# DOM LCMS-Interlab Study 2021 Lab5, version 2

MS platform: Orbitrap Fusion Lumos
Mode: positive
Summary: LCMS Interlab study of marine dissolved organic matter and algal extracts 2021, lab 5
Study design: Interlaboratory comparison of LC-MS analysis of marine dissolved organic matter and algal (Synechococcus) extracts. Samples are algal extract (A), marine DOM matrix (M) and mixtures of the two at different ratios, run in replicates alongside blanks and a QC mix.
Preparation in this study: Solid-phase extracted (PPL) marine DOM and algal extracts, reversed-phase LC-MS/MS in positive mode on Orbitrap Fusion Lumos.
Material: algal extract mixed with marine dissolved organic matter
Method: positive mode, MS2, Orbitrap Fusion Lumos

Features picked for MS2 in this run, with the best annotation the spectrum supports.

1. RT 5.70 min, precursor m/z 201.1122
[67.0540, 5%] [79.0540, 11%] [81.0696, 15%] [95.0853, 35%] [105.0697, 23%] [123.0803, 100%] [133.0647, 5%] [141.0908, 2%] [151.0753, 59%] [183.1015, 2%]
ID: Composition C10H17O4+; not identified further. (p = 1.00).
Peaks:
  67.0540 C5H7+
  79.0540 C6H7+
  81.0696 C6H9+
  95.0853 C7H11+
  105.0697 C8H9+
  123.0803 C8H11O+
  133.0647 C9H9O+
  151.0753 C9H11O2+

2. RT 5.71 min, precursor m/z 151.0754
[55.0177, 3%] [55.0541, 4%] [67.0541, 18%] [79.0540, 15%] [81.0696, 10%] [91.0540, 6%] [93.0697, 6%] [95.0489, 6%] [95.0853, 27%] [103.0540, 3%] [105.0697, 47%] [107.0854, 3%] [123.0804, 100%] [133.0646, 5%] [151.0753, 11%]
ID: Composition C9H11O2+; not identified further. (p = 1.00).
Peaks:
  55.0541 C4H7+
  67.0541 C5H7+
  79.0540 C6H7+
  81.0696 C6H9+
  91.0540 C7H7+
  93.0697 C7H9+
  95.0489 C6H7O+
  95.0853 C7H11+
  105.0697 C8H9+
  123.0804 C8H11O+
  133.0646 C9H9O+
  151.0753 C9H11O2+ (precursor)

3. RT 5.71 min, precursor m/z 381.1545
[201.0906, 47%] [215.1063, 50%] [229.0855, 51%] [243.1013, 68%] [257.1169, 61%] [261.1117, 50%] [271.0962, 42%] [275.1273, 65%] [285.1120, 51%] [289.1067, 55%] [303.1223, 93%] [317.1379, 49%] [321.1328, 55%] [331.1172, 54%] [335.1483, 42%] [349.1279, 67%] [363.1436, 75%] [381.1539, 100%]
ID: Composition C19H25O8+; not identified further. (p = 1.00).
Peaks:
  201.0906 C13H13O2+
  215.1063 C14H15O2+
  229.0855 C14H13O3+
  243.1013 C15H15O3+
  257.1169 C16H17O3+
  261.1117 C15H17O4+
  271.0962 C16H15O4+
  275.1273 C16H19O4+
  285.1120 C17H17O4+
  289.1067 C16H17O5+
  303.1223 C17H19O5+
  317.1379 C18H21O5+
  321.1328 C17H21O6+
  331.1172 C18H19O6+
  335.1483 C18H23O6+
  349.1279 C18H21O7+
  363.1436 C19H23O7+
  381.1539 C19H25O8+ (precursor)

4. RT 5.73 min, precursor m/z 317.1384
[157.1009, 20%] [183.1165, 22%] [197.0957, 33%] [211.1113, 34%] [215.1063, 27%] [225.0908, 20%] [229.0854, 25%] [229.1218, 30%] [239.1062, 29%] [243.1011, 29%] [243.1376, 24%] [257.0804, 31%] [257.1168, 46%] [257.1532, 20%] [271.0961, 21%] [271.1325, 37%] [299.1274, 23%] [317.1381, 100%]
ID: Composition C18H21O5+; not identified further. (p = 1.00).
Peaks:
  157.1009 C12H13+
  183.1165 C14H15+
  197.0957 C14H13O+
  211.1113 C15H15O+
  215.1063 C14H15O2+
  225.0908 C15H13O2+
  229.0854 C14H13O3+
  229.1218 C15H17O2+
  239.1062 C16H15O2+
  243.1011 C15H15O3+
  243.1376 C16H19O2+
  257.0804 C15H13O4+
  257.1168 C16H17O3+
  271.0961 C16H15O4+
  271.1325 C17H19O3+
  299.1274 C18H19O4+
  317.1381 C18H21O5+ (precursor)

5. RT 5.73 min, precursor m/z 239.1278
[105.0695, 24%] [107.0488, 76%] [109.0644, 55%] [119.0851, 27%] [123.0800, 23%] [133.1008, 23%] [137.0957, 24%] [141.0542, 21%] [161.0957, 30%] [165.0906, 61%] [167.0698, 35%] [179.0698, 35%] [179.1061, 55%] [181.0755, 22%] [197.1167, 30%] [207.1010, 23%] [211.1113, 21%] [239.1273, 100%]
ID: Composition C13H19O4+; not identified further. (p = 1.00).
Peaks:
  105.0695 C8H9+
  107.0488 C7H7O+
  109.0644 C7H9O+
  119.0851 C9H11+
  123.0800 C8H11O+
  133.1008 C10H13+
  137.0957 C9H13O+
  141.0542 C7H9O3+
  161.0957 C11H13O+
  165.0906 C10H13O2+
  167.0698 C9H11O3+
  179.0698 C10H11O3+
  179.1061 C11H15O2+
  197.1167 C11H17O3+
  207.1010 C12H15O3+
  239.1273 C13H19O4+ (precursor)

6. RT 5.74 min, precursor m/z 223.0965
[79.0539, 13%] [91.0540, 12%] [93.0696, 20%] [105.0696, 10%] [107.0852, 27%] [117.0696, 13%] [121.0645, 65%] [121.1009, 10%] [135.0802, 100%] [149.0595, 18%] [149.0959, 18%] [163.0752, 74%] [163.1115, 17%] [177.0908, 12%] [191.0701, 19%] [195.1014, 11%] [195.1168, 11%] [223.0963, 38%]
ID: Composition C12H15O4+; not identified further. (p = 1.00).
Peaks:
  79.0539 C6H7+
  91.0540 C7H7+
  93.0696 C7H9+
  105.0696 C8H9+
  107.0852 C8H11+
  117.0696 C9H9+
  121.0645 C8H9O+
  121.1009 C9H13+
  135.0802 C9H11O+
  149.0595 C9H9O2+
  149.0959 C10H13O+
  163.0752 C10H11O2+
  177.0908 C11H13O2+
  191.0701 C11H11O3+
  195.1014 C11H15O3+
  223.0963 C12H15O4+ (precursor)

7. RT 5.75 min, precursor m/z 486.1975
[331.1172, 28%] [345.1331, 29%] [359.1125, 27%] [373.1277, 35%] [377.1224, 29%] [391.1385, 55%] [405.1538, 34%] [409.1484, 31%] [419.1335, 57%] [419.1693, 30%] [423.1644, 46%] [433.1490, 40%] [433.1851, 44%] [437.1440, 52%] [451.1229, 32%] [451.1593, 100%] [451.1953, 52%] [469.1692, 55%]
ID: Ion C22H32NO11+, likely [M+NH4]+ of C22H28O11; structure open. (p = 0.97).
Peaks:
  345.1331 C19H21O6+
  359.1125 C19H19O7+
  373.1277 C20H21O7+
  377.1224 C19H21O8+
  391.1385 C20H23O8+
  405.1538 C21H25O8+
  409.1484 C20H25O9+
  419.1335 C21H23O9+
  423.1644 C21H27O9+
  433.1490 C22H25O9+
  437.1440 C21H25O10+
  451.1593 C22H27O10+
  469.1692 C22H29O11+

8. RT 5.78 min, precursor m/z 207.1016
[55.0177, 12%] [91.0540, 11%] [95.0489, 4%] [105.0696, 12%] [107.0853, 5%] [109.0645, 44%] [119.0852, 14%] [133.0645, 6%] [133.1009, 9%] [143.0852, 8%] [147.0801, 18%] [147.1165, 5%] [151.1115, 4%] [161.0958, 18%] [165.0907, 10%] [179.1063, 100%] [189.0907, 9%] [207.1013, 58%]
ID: Composition C12H15O3+; not identified further. (p = 1.00).
Peaks:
  55.0177 C3H3O+
  91.0540 C7H7+
  95.0489 C6H7O+
  105.0696 C8H9+
  107.0853 C8H11+
  109.0645 C7H9O+
  119.0852 C9H11+
  133.0645 C9H9O+
  133.1009 C10H13+
  143.0852 C11H11+
  147.0801 C10H11O+
  151.1115 C10H15O+
  161.0958 C11H13O+
  165.0907 C10H13O2+
  179.1063 C11H15O2+
  189.0907 C12H13O2+
  207.1013 C12H15O3+ (precursor)

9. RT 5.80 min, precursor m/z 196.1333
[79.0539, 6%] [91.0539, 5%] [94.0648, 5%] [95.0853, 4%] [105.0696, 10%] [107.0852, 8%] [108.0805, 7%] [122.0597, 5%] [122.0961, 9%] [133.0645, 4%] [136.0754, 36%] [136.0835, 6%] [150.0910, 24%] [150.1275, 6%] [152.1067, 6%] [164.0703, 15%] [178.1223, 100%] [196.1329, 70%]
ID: Composition C11H18NO2+; not identified further. (p = 1.00).
Peaks:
  79.0539 C6H7+
  91.0539 C7H7+
  94.0648 C6H8N+
  95.0853 C7H11+
  105.0696 C8H9+
  107.0852 C8H11+
  108.0805 C7H10N+
  122.0597 C7H8NO+
  122.0961 C8H12N+
  133.0645 C9H9O+
  136.0754 C8H10NO+
  150.0910 C9H12NO+
  150.1275 C10H16N+
  152.1067 C9H14NO+
  178.1223 C11H16NO+
  196.1329 C11H18NO2+ (precursor)

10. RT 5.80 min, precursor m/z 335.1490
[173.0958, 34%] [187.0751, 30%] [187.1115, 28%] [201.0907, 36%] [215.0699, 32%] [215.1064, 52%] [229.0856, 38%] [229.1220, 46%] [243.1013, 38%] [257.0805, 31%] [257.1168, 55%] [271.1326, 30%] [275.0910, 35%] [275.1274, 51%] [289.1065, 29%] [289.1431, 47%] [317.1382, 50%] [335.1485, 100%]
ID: Composition C18H23O6+; not identified further. (p = 1.00).
Peaks:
  173.0958 C12H13O+
  187.0751 C12H11O2+
  187.1115 C13H15O+
  201.0907 C13H13O2+
  215.0699 C13H11O3+
  215.1064 C14H15O2+
  229.0856 C14H13O3+
  229.1220 C15H17O2+
  243.1013 C15H15O3+
  257.0805 C15H13O4+
  257.1168 C16H17O3+
  271.1326 C17H19O3+
  275.0910 C15H15O5+
  275.1274 C16H19O4+
  289.1065 C16H17O5+
  289.1431 C17H21O4+
  317.1382 C18H21O5+
  335.1485 C18H23O6+ (precursor)

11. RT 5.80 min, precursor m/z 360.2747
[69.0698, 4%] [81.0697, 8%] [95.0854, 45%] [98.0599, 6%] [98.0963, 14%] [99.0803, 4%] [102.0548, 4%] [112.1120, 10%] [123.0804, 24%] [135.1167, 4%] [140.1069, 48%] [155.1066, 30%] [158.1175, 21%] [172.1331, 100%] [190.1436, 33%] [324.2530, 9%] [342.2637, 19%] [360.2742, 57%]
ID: Ion C19H38NO5+, likely [M+H]+ of C19H37NO5; structure open. (p = 0.96).
Peaks:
  69.0698 C5H9+
  81.0697 C6H9+
  95.0854 C7H11+
  98.0599 C5H8NO+
  98.0963 C6H12N+
  99.0803 C6H11O+
  102.0548 C4H8NO2+
  112.1120 C7H14N+
  123.0804 C8H11O+
  140.1069 C8H14NO+
  155.1066 C9H15O2+
  158.1175 C8H16NO2+
  172.1331 C9H18NO2+
  190.1436 C9H20NO3+
  324.2530 C19H34NO3+
  342.2637 C19H36NO4+
  360.2742 C19H38NO5+ (precursor)

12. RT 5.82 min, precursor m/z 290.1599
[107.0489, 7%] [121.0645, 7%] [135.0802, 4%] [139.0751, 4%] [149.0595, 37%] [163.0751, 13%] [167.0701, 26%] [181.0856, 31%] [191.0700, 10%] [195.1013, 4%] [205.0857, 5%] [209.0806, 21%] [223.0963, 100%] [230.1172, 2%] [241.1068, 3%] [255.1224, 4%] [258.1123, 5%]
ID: Ion C13H24NO6+, likely [M+NH4]+ of C13H20O6; structure open. (p = 0.99).
Peaks:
  107.0489 C7H7O+
  121.0645 C8H9O+
  149.0595 C9H9O2+
  163.0751 C10H11O2+
  181.0856 C10H13O3+
  191.0700 C11H11O3+
  195.1013 C11H15O3+
  205.0857 C12H13O3+
  209.0806 C11H13O4+
  223.0963 C12H15O4+

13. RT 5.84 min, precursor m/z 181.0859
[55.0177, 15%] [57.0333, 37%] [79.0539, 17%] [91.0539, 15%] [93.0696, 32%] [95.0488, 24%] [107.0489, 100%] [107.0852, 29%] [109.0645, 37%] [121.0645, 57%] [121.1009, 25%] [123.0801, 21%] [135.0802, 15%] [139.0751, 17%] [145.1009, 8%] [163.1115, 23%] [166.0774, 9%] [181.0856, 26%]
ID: Composition C10H13O3+; not identified further. (p = 1.00).
Peaks:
  55.0177 C3H3O+
  57.0333 C3H5O+
  79.0539 C6H7+
  91.0539 C7H7+
  93.0696 C7H9+
  95.0488 C6H7O+
  107.0489 C7H7O+
  107.0852 C8H11+
  109.0645 C7H9O+
  121.0645 C8H9O+
  123.0801 C8H11O+
  135.0802 C9H11O+
  139.0751 C8H11O2+
  181.0856 C10H13O3+ (precursor)

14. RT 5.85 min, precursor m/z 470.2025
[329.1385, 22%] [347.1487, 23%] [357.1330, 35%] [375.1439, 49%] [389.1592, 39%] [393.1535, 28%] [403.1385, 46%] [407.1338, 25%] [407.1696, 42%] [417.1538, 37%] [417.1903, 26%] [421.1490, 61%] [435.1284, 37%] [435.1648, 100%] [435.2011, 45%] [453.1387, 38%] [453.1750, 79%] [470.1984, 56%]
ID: Composition C22H32NO10+; not identified further. (p = 0.99).
Peaks:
  329.1385 C19H21O5+
  347.1487 C19H23O6+
  357.1330 C20H21O6+
  375.1439 C20H23O7+
  389.1592 C21H25O7+
  393.1535 C20H25O8+
  403.1385 C21H23O8+
  407.1338 C20H23O9+
  407.1696 C21H27O8+
  417.1538 C22H25O8+
  421.1490 C21H25O9+
  435.1648 C22H27O9+
  453.1750 C22H29O10+
  470.1984 C22H32NO10+ (precursor)

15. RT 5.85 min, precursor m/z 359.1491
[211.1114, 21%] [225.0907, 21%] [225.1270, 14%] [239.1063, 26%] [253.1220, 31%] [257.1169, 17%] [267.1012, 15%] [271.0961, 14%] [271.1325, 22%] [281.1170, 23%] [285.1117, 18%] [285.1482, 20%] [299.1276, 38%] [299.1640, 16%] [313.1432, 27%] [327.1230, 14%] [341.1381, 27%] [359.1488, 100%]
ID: Composition C20H23O6+; not identified further. (p = 1.00).
Peaks:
  211.1114 C15H15O+
  225.0907 C15H13O2+
  225.1270 C16H17O+
  239.1063 C16H15O2+
  253.1220 C17H17O2+
  257.1169 C16H17O3+
  267.1012 C17H15O3+
  271.0961 C16H15O4+
  271.1325 C17H19O3+
  281.1170 C18H17O3+
  285.1117 C17H17O4+
  285.1482 C18H21O3+
  299.1276 C18H19O4+
  313.1432 C19H21O4+
  341.1381 C20H21O5+
  359.1488 C20H23O6+ (precursor)

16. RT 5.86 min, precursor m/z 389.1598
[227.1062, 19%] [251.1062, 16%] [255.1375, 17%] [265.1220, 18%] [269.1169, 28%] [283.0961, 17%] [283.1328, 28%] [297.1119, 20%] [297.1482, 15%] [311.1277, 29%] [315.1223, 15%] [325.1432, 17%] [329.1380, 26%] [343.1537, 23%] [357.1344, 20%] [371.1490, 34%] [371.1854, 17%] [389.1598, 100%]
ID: Composition C21H25O7+; not identified further. (p = 0.99).
Peaks:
  227.1062 C15H15O2+
  251.1062 C17H15O2+
  255.1375 C17H19O2+
  265.1220 C18H17O2+
  269.1169 C17H17O3+
  283.0961 C17H15O4+
  283.1328 C18H19O3+
  297.1119 C18H17O4+
  297.1482 C19H21O3+
  311.1277 C19H19O4+
  315.1223 C18H19O5+
  325.1432 C20H21O4+
  329.1380 C19H21O5+
  343.1537 C20H23O5+
  371.1490 C21H23O6+
  389.1598 C21H25O7+ (precursor)

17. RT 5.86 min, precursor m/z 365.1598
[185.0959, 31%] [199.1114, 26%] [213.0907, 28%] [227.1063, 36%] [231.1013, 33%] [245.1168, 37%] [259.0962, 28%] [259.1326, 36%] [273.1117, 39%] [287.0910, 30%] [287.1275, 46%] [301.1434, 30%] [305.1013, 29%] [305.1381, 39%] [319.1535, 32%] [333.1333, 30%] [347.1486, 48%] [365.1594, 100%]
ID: Composition C19H25O7+; not identified further. (p = 1.00).
Peaks:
  185.0959 C13H13O+
  199.1114 C14H15O+
  213.0907 C14H13O2+
  227.1063 C15H15O2+
  231.1013 C14H15O3+
  245.1168 C15H17O3+
  259.0962 C15H15O4+
  259.1326 C16H19O3+
  273.1117 C16H17O4+
  287.0910 C16H15O5+
  287.1275 C17H19O4+
  301.1434 C18H21O4+
  305.1013 C16H17O6+
  305.1381 C17H21O5+
  319.1535 C18H23O5+
  333.1333 C18H21O6+
  347.1486 C19H23O6+
  365.1594 C19H25O7+ (precursor)

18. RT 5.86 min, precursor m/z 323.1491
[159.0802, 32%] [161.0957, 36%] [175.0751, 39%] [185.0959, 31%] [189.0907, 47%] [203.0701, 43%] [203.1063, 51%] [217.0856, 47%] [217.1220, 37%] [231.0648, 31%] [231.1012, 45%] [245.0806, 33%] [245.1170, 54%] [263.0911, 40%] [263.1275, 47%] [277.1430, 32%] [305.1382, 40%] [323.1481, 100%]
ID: Ion C17H23O6+, likely [M+H]+ of C17H22O6; structure open. (p = 0.86).
Peaks:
  159.0802 C11H11O+
  161.0957 C11H13O+
  175.0751 C11H11O2+
  185.0959 C13H13O+
  189.0907 C12H13O2+
  203.0701 C12H11O3+
  203.1063 C13H15O2+
  217.0856 C13H13O3+
  217.1220 C14H17O2+
  231.1012 C14H15O3+
  245.0806 C14H13O4+
  245.1170 C15H17O3+
  263.0911 C14H15O5+
  263.1275 C15H19O4+
  277.1430 C16H21O4+
  305.1382 C17H21O5+
  323.1481 C17H23O6+ (precursor)

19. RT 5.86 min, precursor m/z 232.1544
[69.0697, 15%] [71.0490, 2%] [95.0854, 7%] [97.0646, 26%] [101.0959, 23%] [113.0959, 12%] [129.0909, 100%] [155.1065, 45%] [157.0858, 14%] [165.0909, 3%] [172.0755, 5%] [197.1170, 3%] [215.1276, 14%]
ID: Composition C11H22NO4+; not identified further. (p = 1.00).
Peaks:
  69.0697 C5H9+
  95.0854 C7H11+
  97.0646 C6H9O+
  101.0959 C6H13O+
  113.0959 C7H13O+
  129.0909 C7H13O2+
  155.1065 C9H15O2+
  157.0858 C8H13O3+
  215.1276 C11H19O4+

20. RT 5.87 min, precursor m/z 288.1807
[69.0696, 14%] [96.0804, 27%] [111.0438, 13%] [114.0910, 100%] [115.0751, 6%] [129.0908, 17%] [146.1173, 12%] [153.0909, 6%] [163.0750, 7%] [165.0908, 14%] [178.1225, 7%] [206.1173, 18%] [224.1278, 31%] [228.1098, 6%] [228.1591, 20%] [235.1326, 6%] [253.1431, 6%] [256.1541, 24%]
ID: Ion C14H26NO5+, likely [M+H]+ of C14H25NO5; structure open. Class: Fatty Acyls. (p = 0.96).
Peaks:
  69.0696 C5H9+
  96.0804 C6H10N+
  111.0438 C6H7O2+
  114.0910 C6H12NO+
  115.0751 C6H11O2+
  129.0908 C7H13O2+
  146.1173 C7H16NO2+
  153.0909 C9H13O2+
  178.1225 C11H16NO+
  206.1173 C12H16NO2+
  224.1278 C12H18NO3+
  228.1591 C12H22NO3+
  235.1326 C14H19O3+
  253.1431 C14H21O4+
  256.1541 C13H22NO4+
Chance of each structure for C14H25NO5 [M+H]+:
  COC(=O)CCCCCNC(=O)CCCCCC(=O)O (in silico) 10%
  COC(=O)CCCCCNC(=O)CCCCC(=O)OC (in silico) 5%
  none of these 85%

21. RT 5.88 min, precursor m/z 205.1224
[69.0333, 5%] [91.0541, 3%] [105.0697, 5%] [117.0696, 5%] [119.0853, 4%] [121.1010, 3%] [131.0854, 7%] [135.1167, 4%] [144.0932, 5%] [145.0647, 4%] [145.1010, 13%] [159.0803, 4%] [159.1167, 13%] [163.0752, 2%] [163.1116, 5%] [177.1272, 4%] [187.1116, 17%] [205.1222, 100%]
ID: Composition C13H17O2+; not identified further. (p = 1.00).
Peaks:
  69.0333 C4H5O+
  91.0541 C7H7+
  105.0697 C8H9+
  117.0696 C9H9+
  119.0853 C9H11+
  121.1010 C9H13+
  131.0854 C10H11+
  135.1167 C10H15+
  144.0932 C11H12+•
  145.0647 C10H9O+
  145.1010 C11H13+
  159.0803 C11H11O+
  159.1167 C12H15+
  163.0752 C10H11O2+
  163.1116 C11H15O+
  177.1272 C12H17O+
  187.1116 C13H15O+
  205.1222 C13H17O2+ (precursor)

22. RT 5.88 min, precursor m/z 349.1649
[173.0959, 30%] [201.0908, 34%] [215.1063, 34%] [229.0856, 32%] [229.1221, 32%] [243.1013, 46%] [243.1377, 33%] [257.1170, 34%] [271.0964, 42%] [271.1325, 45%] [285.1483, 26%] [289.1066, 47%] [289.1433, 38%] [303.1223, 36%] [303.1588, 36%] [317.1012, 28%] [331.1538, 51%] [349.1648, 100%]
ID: Composition C19H25O6+; not identified further. (p = 0.97).
Peaks:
  173.0959 C12H13O+
  201.0908 C13H13O2+
  215.1063 C14H15O2+
  229.0856 C14H13O3+
  229.1221 C15H17O2+
  243.1013 C15H15O3+
  243.1377 C16H19O2+
  257.1170 C16H17O3+
  271.0964 C16H15O4+
  271.1325 C17H19O3+
  285.1483 C18H21O3+
  289.1066 C16H17O5+
  289.1433 C17H21O4+
  303.1223 C17H19O5+
  303.1588 C18H23O4+
  331.1538 C19H23O5+
  349.1648 C19H25O6+ (precursor)

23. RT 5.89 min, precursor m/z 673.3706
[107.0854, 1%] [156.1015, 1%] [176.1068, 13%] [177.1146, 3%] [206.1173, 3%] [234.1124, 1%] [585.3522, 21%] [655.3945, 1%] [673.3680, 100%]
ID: Unknown.

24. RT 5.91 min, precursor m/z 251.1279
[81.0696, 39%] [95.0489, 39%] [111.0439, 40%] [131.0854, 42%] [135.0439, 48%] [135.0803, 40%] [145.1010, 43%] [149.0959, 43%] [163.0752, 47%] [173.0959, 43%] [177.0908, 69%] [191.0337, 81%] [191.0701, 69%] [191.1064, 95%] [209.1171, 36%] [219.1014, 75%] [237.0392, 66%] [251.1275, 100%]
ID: Composition C14H19O4+; not identified further. (p = 1.00).
Peaks:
  81.0696 C6H9+
  95.0489 C6H7O+
  111.0439 C6H7O2+
  131.0854 C10H11+
  135.0439 C8H7O2+
  135.0803 C9H11O+
  145.1010 C11H13+
  149.0959 C10H13O+
  163.0752 C10H11O2+
  173.0959 C12H13O+
  177.0908 C11H13O2+
  191.0701 C11H11O3+
  191.1064 C12H15O2+
  209.1171 C12H17O3+
  219.1014 C13H15O3+
  251.1275 C14H19O4+ (precursor)

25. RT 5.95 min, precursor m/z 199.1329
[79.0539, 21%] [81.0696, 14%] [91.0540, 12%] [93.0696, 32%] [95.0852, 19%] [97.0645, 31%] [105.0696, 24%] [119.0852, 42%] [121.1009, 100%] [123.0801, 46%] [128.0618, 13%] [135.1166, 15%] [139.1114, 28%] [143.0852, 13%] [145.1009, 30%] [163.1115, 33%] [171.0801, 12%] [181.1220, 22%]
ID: Ion C11H19O3+, likely [M+H]+ of C11H18O3; structure open. (p = 0.87).
Peaks:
  79.0539 C6H7+
  81.0696 C6H9+
  91.0540 C7H7+
  93.0696 C7H9+
  95.0852 C7H11+
  97.0645 C6H9O+
  105.0696 C8H9+
  119.0852 C9H11+
  121.1009 C9H13+
  123.0801 C8H11O+
  135.1166 C10H15+
  139.1114 C9H15O+
  145.1009 C11H13+
  163.1115 C11H15O+
  181.1220 C11H17O2+

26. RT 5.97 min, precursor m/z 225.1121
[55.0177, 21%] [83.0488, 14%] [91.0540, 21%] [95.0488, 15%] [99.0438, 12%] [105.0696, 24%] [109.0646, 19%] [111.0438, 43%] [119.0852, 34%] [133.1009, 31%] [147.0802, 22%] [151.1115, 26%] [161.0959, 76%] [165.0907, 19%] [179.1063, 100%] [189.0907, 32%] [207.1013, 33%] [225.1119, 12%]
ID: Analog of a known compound (CC(C(=O)O)=C1CCC2(C)CCC(O)C(C)C2C1=O); mass difference -42.0470, -C3H6. Formula C12H16O4, [M+H]+. The link is tentative.
Peaks:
  55.0177 C3H3O+
  83.0488 C5H7O+
  91.0540 C7H7+
  95.0488 C6H7O+
  105.0696 C8H9+
  109.0646 C7H9O+
  119.0852 C9H11+
  133.1009 C10H13+
  147.0802 C10H11O+
  151.1115 C10H15O+
  161.0959 C11H13O+
  165.0907 C10H13O2+
  179.1063 C11H15O2+
  189.0907 C12H13O2+
  207.1013 C12H15O3+
  225.1119 C12H17O4+ (precursor)

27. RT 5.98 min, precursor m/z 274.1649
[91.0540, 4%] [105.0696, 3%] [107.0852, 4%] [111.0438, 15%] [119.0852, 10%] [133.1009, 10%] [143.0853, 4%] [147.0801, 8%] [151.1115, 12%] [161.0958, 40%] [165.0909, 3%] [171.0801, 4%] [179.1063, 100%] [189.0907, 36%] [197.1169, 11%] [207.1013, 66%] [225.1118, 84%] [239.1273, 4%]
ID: Composition C13H24NO5+; not identified further. (p = 1.00).
Peaks:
  111.0438 C6H7O2+
  119.0852 C9H11+
  133.1009 C10H13+
  147.0801 C10H11O+
  151.1115 C10H15O+
  161.0958 C11H13O+
  171.0801 C12H11O+
  179.1063 C11H15O2+
  189.0907 C12H13O2+
  197.1169 C11H17O3+
  207.1013 C12H15O3+
  225.1118 C12H17O4+

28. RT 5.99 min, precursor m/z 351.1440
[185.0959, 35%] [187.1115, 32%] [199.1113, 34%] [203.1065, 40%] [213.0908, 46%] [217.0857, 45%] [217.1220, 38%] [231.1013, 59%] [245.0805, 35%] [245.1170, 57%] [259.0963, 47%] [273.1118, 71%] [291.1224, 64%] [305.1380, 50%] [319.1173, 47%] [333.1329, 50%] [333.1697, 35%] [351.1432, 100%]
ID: Composition C18H23O7+; not identified further. (p = 1.00).
Peaks:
  185.0959 C13H13O+
  187.1115 C13H15O+
  199.1113 C14H15O+
  203.1065 C13H15O2+
  213.0908 C14H13O2+
  217.0857 C13H13O3+
  217.1220 C14H17O2+
  231.1013 C14H15O3+
  245.0805 C14H13O4+
  245.1170 C15H17O3+
  259.0963 C15H15O4+
  273.1118 C16H17O4+
  291.1224 C16H19O5+
  305.1380 C17H21O5+
  319.1173 C17H19O6+
  333.1329 C18H21O6+
  351.1432 C18H23O7+ (precursor)

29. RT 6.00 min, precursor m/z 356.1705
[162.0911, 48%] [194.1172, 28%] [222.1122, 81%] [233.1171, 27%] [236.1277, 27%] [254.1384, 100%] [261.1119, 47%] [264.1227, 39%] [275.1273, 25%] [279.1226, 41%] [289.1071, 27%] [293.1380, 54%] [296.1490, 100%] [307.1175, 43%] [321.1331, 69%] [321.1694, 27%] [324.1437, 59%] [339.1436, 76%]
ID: Composition C17H26NO7+; not identified further. (p = 1.00).
Peaks:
  162.0911 C10H12NO+
  194.1172 C11H16NO2+
  222.1122 C12H16NO3+
  233.1171 C14H17O3+
  236.1277 C13H18NO3+
  254.1384 C13H20NO4+
  261.1119 C15H17O4+
  264.1227 C14H18NO4+
  275.1273 C16H19O4+
  279.1226 C15H19O5+
  289.1071 C16H17O5+
  293.1380 C16H21O5+
  296.1490 C15H22NO5+
  307.1175 C16H19O6+
  321.1331 C17H21O6+
  324.1437 C16H22NO6+
  339.1436 C17H23O7+
